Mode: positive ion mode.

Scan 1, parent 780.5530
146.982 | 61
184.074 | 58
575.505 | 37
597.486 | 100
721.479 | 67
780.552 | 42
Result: Ion C42H80NNaO8P+, likely [M+Na]+ of C42H80NO8P; structure open. Class: Glycerophospholipids. tR 3231 s.
Peaks: 146.982 = C2H5NaO4P+ | 575.505 = C37H67O4+ | 721.479 = C39H71NaO8P+ (C3H9N lost) | 780.552 = C42H80NNaO8P+ precursor

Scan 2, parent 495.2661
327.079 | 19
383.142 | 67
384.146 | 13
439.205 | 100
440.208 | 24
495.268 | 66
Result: Ion formula C30H40O4P+; adduct and structure open. Class: Organic phosphoric acids and derivatives. tR 3523 s.
Peaks: 327.079 = C18H16O4P+ | 383.142 = C22H24O4P+ | 439.205 = C26H32O4P+ (C4H8 lost) | 495.268 = C30H40O4P+ precursor

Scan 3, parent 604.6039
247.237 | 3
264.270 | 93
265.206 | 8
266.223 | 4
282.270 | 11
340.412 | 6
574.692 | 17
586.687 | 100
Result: Lipid: Cer 18:1;O2/22:0 (C40H79NO3, [M+H-H2O]+). tR 3687 s.

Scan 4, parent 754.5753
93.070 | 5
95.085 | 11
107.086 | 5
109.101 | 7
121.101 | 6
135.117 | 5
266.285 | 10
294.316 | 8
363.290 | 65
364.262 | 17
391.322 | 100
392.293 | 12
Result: Ion formula C43H81NO7P+; adduct and structure open. Class: Glycerophospholipids. tR 3609 s.
Peaks: 93.070 = C7H9+ | 95.085 = C7H11+ | 107.086 = C8H11+ | 109.101 = C8H13+ | 121.101 = C9H13+ | 135.117 = C10H15+ | 266.285 = C18H36N+ | 294.316 = C20H40N+ | 363.290 = C23H39O3+ | 364.262 = C18H39NO4P+ | 391.322 = C25H43O3+ | 392.293 = C20H43NO4P+

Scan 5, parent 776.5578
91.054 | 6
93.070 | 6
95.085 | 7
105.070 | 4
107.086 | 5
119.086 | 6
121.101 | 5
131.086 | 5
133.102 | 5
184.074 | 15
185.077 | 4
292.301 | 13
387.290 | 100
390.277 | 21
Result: Ion formula C45H79NO7P+; adduct and structure open. Class: Glycerophospholipids. tR 3377 s.
Peaks: 91.054 = C7H7+ | 93.070 = C7H9+ | 95.085 = C7H11+ | 105.070 = C8H9+ | 107.086 = C8H11+ | 119.086 = C9H11+ | 121.101 = C9H13+ | 131.086 = C10H11+ | 133.102 = C10H13+ | 184.074 = C5H15NO4P+ | 292.301 = C20H38N+ | 387.290 = C25H39O3+ | 390.277 = C20H41NO4P+

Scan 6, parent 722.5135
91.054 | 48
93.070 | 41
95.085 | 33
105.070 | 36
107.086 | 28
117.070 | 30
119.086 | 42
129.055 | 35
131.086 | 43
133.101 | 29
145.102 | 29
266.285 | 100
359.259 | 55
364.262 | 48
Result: [M+H]+ of PE O-36:6, C41H72NO7P; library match, given at the level the spectrum supports. Belongs to ether phosphatidylethanolamine. tR 3208 s.
Peaks: 91.054 = C7H7+ | 93.070 = C7H9+ | 95.085 = C7H11+ | 105.070 = C8H9+ | 107.086 = C8H11+ | 117.070 = C9H9+ | 119.086 = C9H11+ | 129.055 = C6H9O3+ | 131.086 = C10H11+ | 133.101 = C10H13+ | 145.102 = C11H13+ | 266.285 = C18H36N+ | 359.259 = C23H35O3+ | 364.262 = C18H39NO4P+

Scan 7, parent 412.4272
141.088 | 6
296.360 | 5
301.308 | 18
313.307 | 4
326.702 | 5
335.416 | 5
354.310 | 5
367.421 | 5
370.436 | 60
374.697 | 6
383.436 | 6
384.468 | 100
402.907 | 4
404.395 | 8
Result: No confident match or formula. tR 3101 s.

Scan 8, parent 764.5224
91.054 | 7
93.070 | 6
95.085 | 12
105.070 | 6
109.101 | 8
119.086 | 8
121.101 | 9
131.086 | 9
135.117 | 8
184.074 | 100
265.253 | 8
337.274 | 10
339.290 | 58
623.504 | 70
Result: Ion formula C43H75NO8P+; adduct and structure open. Class: Glycerophospholipids. tR 3122 s.
Peaks: 91.054 = C7H7+ | 93.070 = C7H9+ | 95.085 = C7H11+ | 105.070 = C8H9+ | 109.101 = C8H13+ | 119.086 = C9H11+ | 121.101 = C9H13+ | 131.086 = C10H11+ | 135.117 = C10H15+ | 184.074 = C5H15NO4P+ | 265.253 = C18H33O+ | 337.274 = C21H37O3+ | 339.290 = C21H39O3+ | 623.504 = C41H67O4+

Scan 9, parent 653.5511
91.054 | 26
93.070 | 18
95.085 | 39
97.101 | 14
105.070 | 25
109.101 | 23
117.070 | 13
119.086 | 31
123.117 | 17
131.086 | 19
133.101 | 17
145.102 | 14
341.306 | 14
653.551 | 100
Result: Ion formula C43H73O4+; adduct and structure open. Class: Glycerolipids. tR 3061 s.
Peaks: 91.054 = C7H7+ | 93.070 = C7H9+ | 95.085 = C7H11+ | 97.101 = C7H13+ | 105.070 = C8H9+ | 109.101 = C8H13+ | 117.070 = C9H9+ | 119.086 = C9H11+ | 123.117 = C9H15+ | 131.086 = C10H11+ | 133.101 = C10H13+ | 145.102 = C11H13+ | 341.306 = C21H41O3+ | 653.551 = C43H73O4+ precursor

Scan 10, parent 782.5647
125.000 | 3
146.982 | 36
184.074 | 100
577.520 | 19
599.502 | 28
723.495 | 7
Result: Ion formula C42H82NNaO8P+; adduct and structure open. Class: Glycerophospholipids. tR 3537 s.
Peaks: 146.982 = C2H5NaO4P+ | 723.495 = C39H73NaO8P+ (C3H9N lost)

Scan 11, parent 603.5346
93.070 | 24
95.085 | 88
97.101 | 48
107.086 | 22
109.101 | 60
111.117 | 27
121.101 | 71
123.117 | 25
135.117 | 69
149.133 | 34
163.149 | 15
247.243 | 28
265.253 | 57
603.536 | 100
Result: Ion C39H71O4+, likely [M+H-H2O]+ of C39H72O5; structure open. Class: Glycerolipids. tR 3413 s.
Peaks: 93.070 = C7H9+ | 95.085 = C7H11+ | 97.101 = C7H13+ | 107.086 = C8H11+ | 109.101 = C8H13+ | 111.117 = C8H15+ | 121.101 = C9H13+ | 123.117 = C9H15+ | 135.117 = C10H15+ | 149.133 = C11H17+ | 163.149 = C12H19+ | 247.243 = C18H31+ | 265.253 = C18H33O+ | 603.536 = C39H71O4+ precursor

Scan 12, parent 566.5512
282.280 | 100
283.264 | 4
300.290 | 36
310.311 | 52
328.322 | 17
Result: Ion C36H72NO3+, likely [M+H]+ of C36H71NO3; structure open. Class: Fatty Acyls. tR 3706 s.
Ranked candidates for C36H71NO3 [M+H]+: 0.06 N-hexadecanoyl-N-(2-hydroxyethyl)octadecanamide, CCCCCCCCCCCCCCCCCC(=O)N(CCO)C(=O)CCCCCCCCCCCCCCC | 0.03 CCCCCCCCCCCCCCCCCC(=O)NCCOC(=O)CCCCCCCCCCCCCCC (in silico) | 0.03 CCCCCCCCCCCCCCCCCC(=O)OCCNC(=O)CCCCCCCCCCCCCCC (in silico) | 0.88 other
Peaks: 282.280 = C18H36NO+ | 283.264 = C18H35O2+ | 300.290 = C18H38NO2+ | 310.311 = C20H40NO+ | 328.322 = C20H42NO2+

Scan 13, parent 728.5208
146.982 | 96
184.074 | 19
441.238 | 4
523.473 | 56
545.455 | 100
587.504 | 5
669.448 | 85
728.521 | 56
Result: Ion formula C38H76NNaO8P+; adduct and structure open. Class: Glycerophospholipids. tR 3172 s.
Peaks: 146.982 = C2H5NaO4P+ | 523.473 = C33H63O4+ | 669.448 = C35H67NaO8P+ (C3H9N lost) | 728.521 = C38H76NNaO8P+ precursor

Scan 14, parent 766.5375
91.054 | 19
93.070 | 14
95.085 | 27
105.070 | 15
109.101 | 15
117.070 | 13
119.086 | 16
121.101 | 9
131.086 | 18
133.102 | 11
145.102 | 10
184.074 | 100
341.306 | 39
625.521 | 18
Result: Ion formula C43H77NO8P+; adduct and structure open. Class: Glycerophospholipids. tR 3318 s.
Peaks: 91.054 = C7H7+ | 93.070 = C7H9+ | 95.085 = C7H11+ | 105.070 = C8H9+ | 109.101 = C8H13+ | 117.070 = C9H9+ | 119.086 = C9H11+ | 121.101 = C9H13+ | 131.086 = C10H11+ | 133.102 = C10H13+ | 145.102 = C11H13+ | 184.074 = C5H15NO4P+ | 341.306 = C21H41O3+ | 625.521 = C41H69O4+

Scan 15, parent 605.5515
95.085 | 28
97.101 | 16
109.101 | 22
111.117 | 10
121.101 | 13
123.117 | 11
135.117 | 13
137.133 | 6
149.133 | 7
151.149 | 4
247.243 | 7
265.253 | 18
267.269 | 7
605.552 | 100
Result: Ion C39H73O4+, likely [M+H-H2O]+ of C39H74O5; structure open. Class: Glycerolipids. tR 3566 s.
Peaks: 95.085 = C7H11+ | 97.101 = C7H13+ | 109.101 = C8H13+ | 111.117 = C8H15+ | 121.101 = C9H13+ | 123.117 = C9H15+ | 135.117 = C10H15+ | 137.133 = C10H17+ | 149.133 = C11H17+ | 151.149 = C11H19+ | 247.243 = C18H31+ | 265.253 = C18H33O+ | 267.269 = C18H35O+ | 605.552 = C39H73O4+ precursor

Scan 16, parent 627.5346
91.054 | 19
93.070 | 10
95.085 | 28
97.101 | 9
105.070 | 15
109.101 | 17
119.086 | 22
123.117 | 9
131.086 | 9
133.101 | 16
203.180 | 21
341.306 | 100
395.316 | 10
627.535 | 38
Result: Ion C41H71O4+, likely [M+H-H2O]+ of C41H72O5; structure open. Class: Glycerolipids. tR 3422 s.
Peaks: 91.054 = C7H7+ | 93.070 = C7H9+ | 95.085 = C7H11+ | 97.101 = C7H13+ | 105.070 = C8H9+ | 109.101 = C8H13+ | 119.086 = C9H11+ | 123.117 = C9H15+ | 131.086 = C10H11+ | 133.101 = C10H13+ | 203.180 = C15H23+ | 341.306 = C21H41O3+ | 395.316 = C24H43O4+ | 627.535 = C41H71O4+ precursor

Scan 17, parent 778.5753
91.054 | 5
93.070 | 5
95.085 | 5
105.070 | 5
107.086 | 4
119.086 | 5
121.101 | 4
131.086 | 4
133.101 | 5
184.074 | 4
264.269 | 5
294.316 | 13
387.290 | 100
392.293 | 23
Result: Ion formula C45H81NO7P+; adduct and structure open. Class: Glycerophospholipids. tR 3608 s.
Peaks: 91.054 = C7H7+ | 93.070 = C7H9+ | 95.085 = C7H11+ | 105.070 = C8H9+ | 107.086 = C8H11+ | 119.086 = C9H11+ | 121.101 = C9H13+ | 133.101 = C10H13+ | 264.269 = C18H34N+ | 294.316 = C20H40N+ | 387.290 = C25H39O3+ | 392.293 = C20H43NO4P+

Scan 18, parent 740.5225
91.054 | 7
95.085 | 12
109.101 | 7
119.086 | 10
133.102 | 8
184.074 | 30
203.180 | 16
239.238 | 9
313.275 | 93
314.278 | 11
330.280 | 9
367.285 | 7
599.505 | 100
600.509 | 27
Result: Ion formula C41H75NO8P+; adduct and structure open. Class: Glycerophospholipids. tR 3225 s.
Peaks: 91.054 = C7H7+ | 95.085 = C7H11+ | 109.101 = C8H13+ | 119.086 = C9H11+ | 133.102 = C10H13+ | 184.074 = C5H15NO4P+ | 203.180 = C15H23+ | 239.238 = C16H31O+ | 313.275 = C19H37O3+ | 330.280 = C22H36NO+ | 367.285 = C22H39O4+ | 599.505 = C39H67O4+

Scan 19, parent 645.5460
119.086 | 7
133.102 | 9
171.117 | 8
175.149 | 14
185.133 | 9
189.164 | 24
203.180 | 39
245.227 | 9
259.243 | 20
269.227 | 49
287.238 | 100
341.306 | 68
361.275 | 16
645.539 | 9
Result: Ion C41H73O5+, likely [M+H]+ of C41H72O5; structure open. Class: Glycerolipids. tR 3704 s.
Peaks: 119.086 = C9H11+ | 133.102 = C10H13+ | 171.117 = C13H15+ | 175.149 = C13H19+ | 185.133 = C14H17+ | 189.164 = C14H21+ | 203.180 = C15H23+ | 245.227 = C18H29+ | 259.243 = C19H31+ | 269.227 = C20H29+ | 287.238 = C20H31O+ | 341.306 = C21H41O3+ | 361.275 = C23H37O3+ | 645.539 = C41H73O5+ precursor

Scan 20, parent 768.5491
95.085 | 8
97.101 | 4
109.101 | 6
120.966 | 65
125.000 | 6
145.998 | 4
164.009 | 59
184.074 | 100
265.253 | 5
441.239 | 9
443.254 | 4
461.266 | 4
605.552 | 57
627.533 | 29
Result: Ion formula C41H80NNaO8P+; adduct and structure open. Class: Glycerophospholipids. tR 3575 s.
Peaks: 95.085 = C7H11+ | 109.101 = C8H13+ | 145.998 = C2H6NNaO3P+ | 164.009 = C2H8NNaO4P+ | 265.253 = C18H33O+ | 441.239 = C21H39NaO6P+ | 443.254 = C21H41NaO6P+ | 605.552 = C39H73O4+ | 627.533 = C39H72NaO4+

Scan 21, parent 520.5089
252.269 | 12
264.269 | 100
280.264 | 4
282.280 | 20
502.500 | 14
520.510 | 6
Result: Cer 18:1;O2/16:0, C34H67NO3, [M+H-H2O]+; ceramide by its class-specific fragments. tR 3138 s.
Peaks: 252.269 = C17H34N+ | 264.269 = C18H34N+ | 280.264 = C18H34NO+ | 282.280 = C18H36NO+ | 502.500 = C34H64NO+ (H2O lost) | 520.510 = C34H66NO2+ precursor

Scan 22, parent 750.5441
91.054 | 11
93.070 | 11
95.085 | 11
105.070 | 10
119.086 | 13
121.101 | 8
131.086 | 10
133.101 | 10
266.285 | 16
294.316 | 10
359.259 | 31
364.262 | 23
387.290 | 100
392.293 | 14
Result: Ion formula C43H77NO7P+; adduct and structure open. Class: Glycerophospholipids. tR 3430 s.
Peaks: 91.054 = C7H7+ | 93.070 = C7H9+ | 95.085 = C7H11+ | 105.070 = C8H9+ | 119.086 = C9H11+ | 121.101 = C9H13+ | 131.086 = C10H11+ | 133.101 = C10H13+ | 266.285 = C18H36N+ | 294.316 = C20H40N+ | 359.259 = C23H35O3+ | 364.262 = C18H39NO4P+ | 387.290 = C25H39O3+ | 392.293 = C20H43NO4P+

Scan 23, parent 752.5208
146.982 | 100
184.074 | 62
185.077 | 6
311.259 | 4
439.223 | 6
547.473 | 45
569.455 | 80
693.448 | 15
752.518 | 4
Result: Ion C40H76NNaO8P+, likely [M+Na]+ of C40H76NO8P; structure open. Class: Glycerophospholipids. tR 3075 s.
Peaks: 146.982 = C2H5NaO4P+ | 439.223 = C21H37NaO6P+ | 693.448 = C37H67NaO8P+ (C3H9N lost) | 752.518 = C40H76NNaO8P+ precursor

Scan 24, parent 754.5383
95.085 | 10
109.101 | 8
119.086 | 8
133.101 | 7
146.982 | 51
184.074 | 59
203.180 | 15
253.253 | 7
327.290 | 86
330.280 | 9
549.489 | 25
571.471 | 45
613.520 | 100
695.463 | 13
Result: Ion formula C42H77NO8P+; adduct and structure open. Class: Glycerophospholipids. tR 3338 s.
Peaks: 95.085 = C7H11+ | 109.101 = C8H13+ | 119.086 = C9H11+ | 133.101 = C10H13+ | 184.074 = C5H15NO4P+ | 203.180 = C15H23+ | 253.253 = C17H33O+ | 327.290 = C20H39O3+ | 330.280 = C22H36NO+ | 549.489 = C35H65O4+ | 571.471 = C37H63O4+ | 613.520 = C40H69O4+ | 695.463 = C39H68O8P+ (C3H9N lost)

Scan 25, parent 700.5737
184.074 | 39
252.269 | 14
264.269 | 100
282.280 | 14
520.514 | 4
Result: hexosylceramide; HexCer 18:1;O2/16:0; C40H77NO8; [M+H]+. Double-bond positions are not determined. tR 3129 s.
Peaks: 252.269 = C17H34N+ | 264.269 = C18H34N+ | 282.280 = C18H36NO+

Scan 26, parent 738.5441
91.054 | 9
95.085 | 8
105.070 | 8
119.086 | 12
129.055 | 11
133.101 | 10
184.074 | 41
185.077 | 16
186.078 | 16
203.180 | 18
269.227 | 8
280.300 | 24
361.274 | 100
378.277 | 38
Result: Ion formula C42H77NO7P+; adduct and structure open. Class: Glycerophospholipids. tR 3433 s.
Peaks: 91.054 = C7H7+ | 95.085 = C7H11+ | 105.070 = C8H9+ | 119.086 = C9H11+ | 129.055 = C6H9O3+ | 133.101 = C10H13+ | 184.074 = C5H15NO4P+ | 203.180 = C15H23+ | 269.227 = C20H29+ | 280.300 = C19H38N+ | 361.274 = C23H37O3+ | 378.277 = C19H41NO4P+

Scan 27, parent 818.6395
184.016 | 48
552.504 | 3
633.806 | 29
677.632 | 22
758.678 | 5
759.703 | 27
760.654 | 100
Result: Unknown. tR 3430 s.

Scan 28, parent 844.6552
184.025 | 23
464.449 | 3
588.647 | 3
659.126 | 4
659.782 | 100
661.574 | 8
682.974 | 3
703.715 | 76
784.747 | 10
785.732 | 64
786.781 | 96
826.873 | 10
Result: Unassigned. tR 3440 s.

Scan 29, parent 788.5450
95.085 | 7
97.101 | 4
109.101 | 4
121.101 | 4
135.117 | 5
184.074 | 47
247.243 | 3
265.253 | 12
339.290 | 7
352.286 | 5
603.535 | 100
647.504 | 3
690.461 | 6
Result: PS 36:2, C42H78NO10P, [M+H]+; phosphatidylserine by its class-specific fragments. tR 3046 s.
Peaks: 95.085 = C7H11+ | 109.101 = C8H13+ | 121.101 = C9H13+ | 135.117 = C10H15+ | 265.253 = C18H33O+ | 339.290 = C21H39O3+ | 352.286 = C21H38NO3+ | 603.535 = C39H71O4+

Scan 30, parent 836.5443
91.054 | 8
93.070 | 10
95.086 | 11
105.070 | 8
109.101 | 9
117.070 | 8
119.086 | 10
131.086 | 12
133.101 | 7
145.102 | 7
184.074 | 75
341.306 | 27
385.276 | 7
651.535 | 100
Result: phosphatidylserine; PS 40:6; C46H78NO10P; [M+H]+. Sum composition; the individual chains are not resolved. tR 2982 s.
Peaks: 91.054 = C7H7+ | 93.070 = C7H9+ | 95.086 = C7H11+ | 105.070 = C8H9+ | 109.101 = C8H13+ | 117.070 = C9H9+ | 119.086 = C9H11+ | 131.086 = C10H11+ | 133.101 = C10H13+ | 145.102 = C11H13+ | 341.306 = C21H41O3+ | 385.276 = C25H37O3+

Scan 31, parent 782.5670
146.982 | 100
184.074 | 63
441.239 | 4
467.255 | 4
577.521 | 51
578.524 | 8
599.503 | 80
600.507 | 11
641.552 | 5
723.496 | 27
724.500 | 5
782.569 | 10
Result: Ion formula C42H82NNaO8P+; adduct and structure open. Class: Glycerophospholipids. tR 3469 s.
Peaks: 146.982 = C2H5NaO4P+ | 467.255 = C23H41NaO6P+ | 577.521 = C37H69O4+ | 723.496 = C39H73NaO8P+ (C3H9N lost) | 782.569 = C42H82NNaO8P+ precursor

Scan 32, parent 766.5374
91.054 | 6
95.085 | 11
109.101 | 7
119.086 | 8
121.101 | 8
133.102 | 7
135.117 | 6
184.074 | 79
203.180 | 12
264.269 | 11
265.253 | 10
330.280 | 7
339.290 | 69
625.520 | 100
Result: Ion formula C43H77NO8P+; adduct and structure open. Class: Glycerophospholipids. tR 3249 s.
Peaks: 91.054 = C7H7+ | 95.085 = C7H11+ | 109.101 = C8H13+ | 119.086 = C9H11+ | 121.101 = C9H13+ | 133.102 = C10H13+ | 135.117 = C10H15+ | 184.074 = C5H15NO4P+ | 203.180 = C15H23+ | 264.269 = C18H34N+ | 265.253 = C18H33O+ | 330.280 = C22H36NO+ | 339.290 = C21H39O3+ | 625.520 = C41H69O4+

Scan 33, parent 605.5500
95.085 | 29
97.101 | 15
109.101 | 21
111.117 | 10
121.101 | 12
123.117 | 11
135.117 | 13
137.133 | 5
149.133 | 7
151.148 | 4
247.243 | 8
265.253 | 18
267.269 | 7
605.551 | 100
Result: Ion C39H73O4+, likely [M+H-H2O]+ of C39H74O5; structure open. Class: Glycerolipids. tR 3192 s.
Peaks: 95.085 = C7H11+ | 97.101 = C7H13+ | 109.101 = C8H13+ | 111.117 = C8H15+ | 121.101 = C9H13+ | 123.117 = C9H15+ | 135.117 = C10H15+ | 137.133 = C10H17+ | 149.133 = C11H17+ | 151.148 = C11H19+ | 247.243 = C18H31+ | 265.253 = C18H33O+ | 267.269 = C18H35O+ | 605.551 = C39H73O4+ precursor

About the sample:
Source: Homo sapiens
Acquired on: LTQ Orbitrap Velos
Preparation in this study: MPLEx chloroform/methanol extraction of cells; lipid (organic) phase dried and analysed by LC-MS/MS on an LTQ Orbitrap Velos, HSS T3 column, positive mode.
Treatment: icMERS-CoV infection
Material: primary lung fibroblasts
Time: 48 h
Method: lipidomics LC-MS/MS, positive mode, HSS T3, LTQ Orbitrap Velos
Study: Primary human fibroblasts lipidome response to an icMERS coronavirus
